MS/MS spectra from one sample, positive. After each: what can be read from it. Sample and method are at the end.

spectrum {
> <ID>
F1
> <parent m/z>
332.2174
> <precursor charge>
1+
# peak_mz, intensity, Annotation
43.0169, 5, C2H3O+
43.0534, 6, C3H7+
56.0489, 30, C3H6N+
69.0688, 6, C5H9+
74.0596, 61, C3H8NO+
84.0435, 20, C4H6NO+
86.0958, 100, C5H12N+
96.0778, 4, 
102.0547, 19, C4H8NO2+
120.0644, 14, C4H10NO3+
}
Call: Ion C15H30N3O5+, likely [M+H]+ of C15H29N3O5; structure open. Class: Carboxylic acids and derivatives. Estimated probability 0.99. Observed at 4.4 min.

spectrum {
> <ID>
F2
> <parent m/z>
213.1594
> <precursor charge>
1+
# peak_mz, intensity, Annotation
41.0382, 100, C3H5+
42.0334, 62, C2H4N+
46.0281, 58, CH4NO+
55.9345, 12, 
57.0698, 93, C4H9+
69.0701, 23, C5H9+
84.0801, 28, C5H10N+
97.0633, 15, 
98.0461, 20, 
140.0493, 10, 
}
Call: Ion C11H21N2O2+, likely [M+H]+ of C11H20N2O2; structure open. Estimated probability 0.90. Observed at 4.4 min.

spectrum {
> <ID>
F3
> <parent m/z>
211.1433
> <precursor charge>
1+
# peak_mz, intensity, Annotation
57.0694, 100, C4H9+
70.0650, 2, 
82.0650, 15, C5H8N+
85.0639, 24, C5H9O+
110.0592, 76, C6H8NO+
111.0635, 2, 
112.0604, 2, 
127.0858, 50, C6H11N2O+ loss of C5H8O
166.1213, 2, 
211.1439, 20, C11H19N2O2+ (precursor)
}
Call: Ion formula C11H19N2O2+; adduct and structure open. Estimated probability 0.99. Observed at 4.4 min.

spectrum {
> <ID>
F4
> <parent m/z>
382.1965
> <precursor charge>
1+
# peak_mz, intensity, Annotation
87.0540, 20, 
106.0492, 28, C3H8NO3+
120.0810, 32, C8H10N+
130.0842, 7, 
148.0971, 21, C6H14NO3+
173.0560, 6, C6H9N2O4+
207.1122, 100, C11H15N2O2+
235.1090, 4, 
277.1545, 5, C15H21N2O3+
340.1855, 8, C16H26N3O5+ loss of C2H2O
}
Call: Ion C18H28N3O6+, likely [M+H]+ of C18H27N3O6; structure open. Estimated probability 0.99. Observed at 4.4 min.

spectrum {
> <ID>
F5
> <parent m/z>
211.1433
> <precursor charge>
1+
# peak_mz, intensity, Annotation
41.0379, 4, C3H5+
57.0697, 85, C4H9+
77.0379, 3, 
82.0653, 15, C5H8N+
85.0636, 20, 
86.0958, 5, C5H12N+
110.0599, 100, C6H8NO+
110.0901, 3, 
127.0861, 72, C6H11N2O+ loss of C5H8O
211.1436, 28, C11H19N2O2+ (precursor)
}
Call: Ion C11H19N2O2+, likely [M+H]+ of C11H18N2O2; structure open. Estimated probability 0.85. Observed at 4.5 min.

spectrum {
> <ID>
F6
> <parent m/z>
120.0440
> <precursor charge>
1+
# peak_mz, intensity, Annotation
58.0650, 34, 
65.0381, 100, C5H5+ loss of C2HNO
65.0685, 2, 
65.0773, 2, 
}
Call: Ion formula C7H6NO+; adduct and structure open. Estimated probability 0.92. Observed at 4.6 min.

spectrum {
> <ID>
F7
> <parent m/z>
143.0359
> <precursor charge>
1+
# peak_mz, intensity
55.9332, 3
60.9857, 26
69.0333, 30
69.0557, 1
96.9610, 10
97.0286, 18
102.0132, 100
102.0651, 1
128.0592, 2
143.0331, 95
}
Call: Not annotated. Observed at 4.8 min.

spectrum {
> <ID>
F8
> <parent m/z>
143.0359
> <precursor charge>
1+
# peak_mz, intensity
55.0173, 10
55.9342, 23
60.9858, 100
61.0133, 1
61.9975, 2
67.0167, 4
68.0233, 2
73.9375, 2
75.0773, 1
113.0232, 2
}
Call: Unknown. Observed at 4.8 min.

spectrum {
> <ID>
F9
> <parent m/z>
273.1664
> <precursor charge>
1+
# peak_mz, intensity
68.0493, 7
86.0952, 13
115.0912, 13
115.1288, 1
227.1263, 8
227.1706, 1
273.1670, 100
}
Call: Unassigned. Observed at 4.8 min.

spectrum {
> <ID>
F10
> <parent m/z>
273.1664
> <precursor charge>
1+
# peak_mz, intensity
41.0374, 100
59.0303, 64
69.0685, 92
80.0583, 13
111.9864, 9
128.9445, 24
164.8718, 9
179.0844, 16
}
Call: No confident match or formula. Observed at 4.8 min.

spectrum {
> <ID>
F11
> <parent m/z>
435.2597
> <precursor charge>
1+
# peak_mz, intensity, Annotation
62.0590, 5, 
72.0797, 5, C4H10N+
130.0499, 9, C5H8NO3+
172.0986, 6, 
189.1234, 100, C8H17N2O3+
219.1495, 3, 
247.1434, 4, C14H19N2O2+
336.1917, 14, C17H26N3O4+ loss of C5H9NO
367.8131, 3, 
435.2601, 43, C22H35N4O5+ (precursor)
}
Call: Ion C22H35N4O5+, likely [M+H]+ of C22H34N4O5; structure open. Class: Carboxylic acids and derivatives. Estimated probability 0.98. Observed at 4.8 min.
Ranked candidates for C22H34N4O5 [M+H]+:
CC(C)OC(=O)C(CCC(N)=O)NC(=O)C(Cc1ccccc1)NC(=O)C(N)C(C)C (in silico): 11%
other: 89%

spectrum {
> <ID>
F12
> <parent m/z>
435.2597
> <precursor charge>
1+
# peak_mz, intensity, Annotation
55.0538, 11, C4H7+
56.0484, 8, C3H6N+
72.0809, 19, C4H10N+
84.0449, 11, C4H6NO+
107.0259, 10, 
120.0805, 100, C8H10N+
130.0497, 50, C5H8NO3+
147.0749, 31, 
165.0988, 11, 
189.1241, 15, 
}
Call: Ion C22H35N4O5+, likely [M+H]+ of C22H34N4O5; structure open. Class: Carboxylic acids and derivatives. Estimated probability 0.93. Observed at 4.8 min.

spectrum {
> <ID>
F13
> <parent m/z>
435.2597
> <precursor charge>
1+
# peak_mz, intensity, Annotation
72.0833, 7, 
101.0702, 18, C4H9N2O+
120.0808, 32, C8H10N+
130.0466, 14, 
189.1232, 100, C8H17N2O3+
219.1450, 12, C8H19N4O3+
247.1451, 9, 
275.1103, 18, 
276.1371, 10, C19H18NO+
336.1919, 20, C17H26N3O4+ loss of C5H9NO
}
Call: Ion C22H35N4O5+, likely [M+H]+ of C22H34N4O5; structure open. Class: Carboxylic acids and derivatives. Estimated probability 0.96. Observed at 4.8 min.
Ranked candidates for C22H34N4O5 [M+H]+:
CC(C)OC(=O)C(CCC(N)=O)NC(=O)C(Cc1ccccc1)NC(=O)C(N)C(C)C (in silico): 11%
other: 89%

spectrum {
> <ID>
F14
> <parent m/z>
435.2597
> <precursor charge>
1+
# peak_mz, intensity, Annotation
57.0565, 13, 
72.0807, 25, C4H10N+
84.0433, 40, 
93.0701, 15, C7H9+
120.0811, 100, C8H10N+
130.0497, 98, C5H8NO3+
131.0492, 38, C9H7O+
171.1111, 17, 
172.0958, 21, C8H14NO3+
187.2235, 31, 
}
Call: Ion C22H35N4O5+, likely [M+H]+ of C22H34N4O5; structure open. Class: Carboxylic acids and derivatives. Estimated probability 0.92. Observed at 4.8 min.

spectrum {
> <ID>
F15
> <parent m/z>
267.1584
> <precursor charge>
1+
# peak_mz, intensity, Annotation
43.0167, 43, 
55.0539, 52, C4H7+
77.0391, 55, C6H5+
79.0539, 55, C6H7+
91.0536, 100, C7H7+
93.0697, 73, C7H9+
105.0706, 73, C8H9+
117.0708, 32, 
119.0849, 43, C9H11+
128.0605, 49, 
}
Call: Ion formula C15H23O4+; adduct and structure open. Estimated probability 1.00. Observed at 4.9 min.

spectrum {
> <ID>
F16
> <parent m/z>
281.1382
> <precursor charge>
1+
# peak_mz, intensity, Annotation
43.0177, 16, C2H3O+
157.1001, 10, C12H13+
195.1034, 10, 
215.1066, 10, C14H15O2+ loss of CH6O3
217.1223, 14, C14H17O2+ loss of CH2O2 + H2O
221.0804, 100, C12H13O4+ loss of C3H8O
221.1155, 15, 
227.1048, 11, 
245.1165, 21, C15H17O3+ loss of 2 H2O
281.1363, 13, C15H21O5+ (precursor)
}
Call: Ion formula C15H21O5+; adduct and structure open. Estimated probability 0.99. Observed at 4.9 min.
Ranked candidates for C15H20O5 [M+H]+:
Koningic acid, CC(C)C1CCC2(CO2)C2C(=O)OCC(C(=O)O)=CC12: 20%
CC(C)C1CCC2=C(C(=O)OC2)C1C=C(CO)C(=O)O: 7%
other: 73%

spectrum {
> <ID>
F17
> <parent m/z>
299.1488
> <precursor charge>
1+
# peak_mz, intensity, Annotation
119.0846, 15, C9H11+
131.0850, 34, C10H11+
159.0806, 16, C11H11O+
175.0754, 16, 
199.1114, 22, C14H15O+
203.0704, 55, C12H11O3+ loss of C3H12O3
203.1067, 15, 
217.1232, 32, 
221.0815, 100, C12H13O4+ loss of C3H10O2
245.1175, 45, C15H17O3+ loss of 3 H2O
}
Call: C15H22O6, seen as [M+H]+. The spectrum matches Hydroheptilidic-acid, CC(C)C1CCC2(O)COC(=O)C2C1C=C(CO)C(=O)O (MSI level 2). Observed at 4.9 min.

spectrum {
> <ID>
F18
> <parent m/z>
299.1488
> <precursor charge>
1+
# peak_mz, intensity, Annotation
91.0541, 100, C7H7+
93.0693, 32, C7H9+
105.0693, 50, C8H9+
117.0699, 28, C9H9+
119.0848, 51, C9H11+
128.0611, 27, C10H8+•
129.0701, 45, C10H9+
141.0686, 33, C11H9+
143.0860, 36, C11H11+
175.0757, 72, 
}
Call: Ion C15H23O6+, likely [M+H]+ of C15H22O6; structure open. Estimated probability 0.97. Observed at 4.9 min.

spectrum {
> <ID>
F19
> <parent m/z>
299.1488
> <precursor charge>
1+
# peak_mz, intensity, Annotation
131.0850, 28, C10H11+
175.0755, 21, 
177.0901, 20, C11H13O2+
189.1282, 19, 
199.1110, 20, C14H15O+
203.0714, 38, 
217.1226, 25, C14H17O2+ loss of CH6O4
221.0810, 100, C12H13O4+ loss of C3H10O2
235.1330, 16, C14H19O3+ loss of CH2O2 + H2O
245.1175, 32, C15H17O3+ loss of 3 H2O
}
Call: Putatively Hydroheptilidic-acid (C15H22O6, [M+H]+): CC(C)C1CCC2(O)COC(=O)C2C1C=C(CO)C(=O)O. Observed at 4.9 min.

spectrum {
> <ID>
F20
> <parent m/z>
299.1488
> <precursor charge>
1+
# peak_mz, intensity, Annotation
79.0538, 59, C6H7+
91.0541, 100, C7H7+
93.0694, 28, C7H9+
116.0616, 30, C9H8+•
119.0852, 29, C9H11+
129.0696, 30, C10H9+
131.0850, 28, C10H11+
143.0850, 27, C11H11+
156.0932, 29, C12H12+•
175.0755, 59, 
}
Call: Ion C15H23O6+, likely [M+H]+ of C15H22O6; structure open. Class: Prenol lipids. Estimated probability 0.96. Observed at 4.9 min.

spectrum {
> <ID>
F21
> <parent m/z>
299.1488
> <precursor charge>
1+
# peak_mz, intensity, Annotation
199.1095, 7, 
203.0705, 4, C12H11O3+ loss of C3H12O3
203.1070, 5, C13H15O2+ loss of C2H8O4
217.1232, 7, 
221.0810, 100, C12H13O4+ loss of C3H10O2
227.1077, 8, 
235.1315, 20, C14H19O3+ loss of CH2O2 + H2O
245.1171, 47, C15H17O3+ loss of 3 H2O
263.1280, 41, C15H19O4+ loss of 2 H2O
281.1379, 50, C15H21O5+ loss of H2O
}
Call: Ion C15H23O6+, likely [M+H]+ of C15H22O6; structure open. Class: Prenol lipids. Estimated probability 0.95. Observed at 4.9 min.

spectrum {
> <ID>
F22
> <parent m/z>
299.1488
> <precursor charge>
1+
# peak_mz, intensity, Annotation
91.0542, 100, C7H7+
93.0696, 22, C7H9+
105.0697, 32, C8H9+
116.0618, 30, C9H8+•
119.0846, 21, C9H11+
129.0697, 29, C10H9+
131.0853, 21, C10H11+
156.0935, 33, C12H12+•
157.0998, 25, 
175.0752, 33, 
}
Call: Ion C15H23O6+, likely [M+H]+ of C15H22O6; structure open. Class: Prenol lipids. Estimated probability 0.95. Observed at 4.9 min.

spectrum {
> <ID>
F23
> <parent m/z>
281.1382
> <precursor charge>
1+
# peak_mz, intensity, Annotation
69.0342, 36, C4H5O+
105.0681, 38, 
119.0861, 39, C9H11+
131.0855, 100, C10H11+
142.0764, 31, 
169.1011, 33, C13H13+
171.1149, 33, 
175.0755, 43, C11H11O2+
203.0692, 53, C12H11O3+ loss of C3H10O2
221.0807, 61, C12H13O4+ loss of C3H8O
}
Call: Ion formula C15H21O5+; adduct and structure open. Class: Prenol lipids. Estimated probability 1.00. Observed at 4.9 min.

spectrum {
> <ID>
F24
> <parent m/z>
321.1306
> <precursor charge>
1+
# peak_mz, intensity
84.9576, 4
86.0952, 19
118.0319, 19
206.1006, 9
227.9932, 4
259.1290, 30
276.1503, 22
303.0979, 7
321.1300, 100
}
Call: Not annotated. Observed at 5.0 min.

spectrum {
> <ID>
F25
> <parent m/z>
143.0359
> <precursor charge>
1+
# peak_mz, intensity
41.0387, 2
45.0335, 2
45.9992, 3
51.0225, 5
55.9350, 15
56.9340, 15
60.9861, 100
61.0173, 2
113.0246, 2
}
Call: No confident match or formula. Observed at 5.0 min.

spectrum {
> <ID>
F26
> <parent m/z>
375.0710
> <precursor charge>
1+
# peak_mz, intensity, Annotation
86.0963, 2, 
241.0502, 2, 
271.0221, 1, 
297.0399, 100, C16H9O6+ loss of C2H6O3
297.1079, 1, 
299.0180, 11, 
315.0496, 2, 
339.0497, 92, C18H11O7+ loss of 2 H2O
357.0587, 5, C18H13O8+ loss of H2O
375.0684, 3, C18H15O9+ (precursor)
}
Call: Ion formula C18H15O9+; adduct and structure open. Estimated probability 0.99. Observed at 5.0 min.

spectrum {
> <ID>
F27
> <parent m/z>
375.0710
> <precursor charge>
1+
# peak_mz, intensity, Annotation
297.0393, 25, C16H9O6+ loss of C2H6O3
299.0190, 2, 
315.0499, 4, 
317.0268, 4, 
339.0497, 100, C18H11O7+ loss of 2 H2O
340.0527, 2, 
357.0356, 1, 
357.0600, 82, C18H13O8+ loss of H2O
358.0640, 2, 
375.0710, 88, C18H15O9+ (precursor)
}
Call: Ion C18H15O9+, likely [M+H]+ of C18H14O9; structure open. Estimated probability 0.99. Observed at 5.1 min.

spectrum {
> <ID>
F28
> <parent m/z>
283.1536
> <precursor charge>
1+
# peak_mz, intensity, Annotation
173.1328, 3, 
189.0911, 3, 
189.1279, 5, C13H17O+ loss of C2H6O4
217.1224, 100, C14H17O2+ loss of CH6O3
218.1269, 4, 
229.1231, 3, 
235.1329, 60, C14H19O3+ loss of CH4O2
247.1331, 17, C15H19O3+ loss of 2 H2O
265.1442, 14, C15H21O4+ loss of H2O
283.1536, 29, C15H23O5+ (precursor)
}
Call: Ion C15H23O5+, likely [M+H]+ of C15H22O5; structure open. Estimated probability 0.97. Observed at 5.2 min.

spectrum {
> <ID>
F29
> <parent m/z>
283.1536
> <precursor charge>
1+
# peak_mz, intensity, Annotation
79.0541, 37, C6H7+
81.0698, 28, C6H9+
91.0542, 100, C7H7+
105.0697, 52, C8H9+
117.0693, 38, C9H9+
119.0850, 29, C9H11+
128.0611, 48, C10H8+•
129.0698, 59, C10H9+
131.0851, 77, C10H11+
143.0862, 32, 
}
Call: Ion formula C15H23O5+; adduct and structure open. Estimated probability 1.00. Observed at 5.2 min.

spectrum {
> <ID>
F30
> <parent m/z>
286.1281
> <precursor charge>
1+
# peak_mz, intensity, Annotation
81.0327, 3, C5H5O+
118.0648, 5, C8H8N+
122.0596, 7, C7H8NO+
132.0444, 6, C8H6NO+
150.0547, 12, C8H8NO2+
218.0818, 18, C12H12NO3+ loss of CH8O3
236.0920, 4, C12H14NO4+ loss of CH6O2
254.1029, 19, C12H16NO5+ loss of CH4O
268.1180, 5, C13H18NO5+ loss of H2O
286.1284, 100, C13H20NO6+ (precursor)
}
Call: Level 4: C13H19NO6 | [M+H]+. Observed at 5.2 min.

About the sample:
Organism: Aspergillus section Flavi
Instrument: Agilent Quadrupole Time-of-Flight LC/MS
Study design: Twenty-eight Aspergillus section Flavi species, one representative strain each, were grown on CYA agar and extracted to compare their secondary metabolite profiles. LC-MS/MS with molecular networking and in-house dereplication was used to map chemodiversity against taxonomy.
Medium: Czapek yeast agar (CYA)
Extract: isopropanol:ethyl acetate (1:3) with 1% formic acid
Material: agar culture plugs
Time: 7 days
Data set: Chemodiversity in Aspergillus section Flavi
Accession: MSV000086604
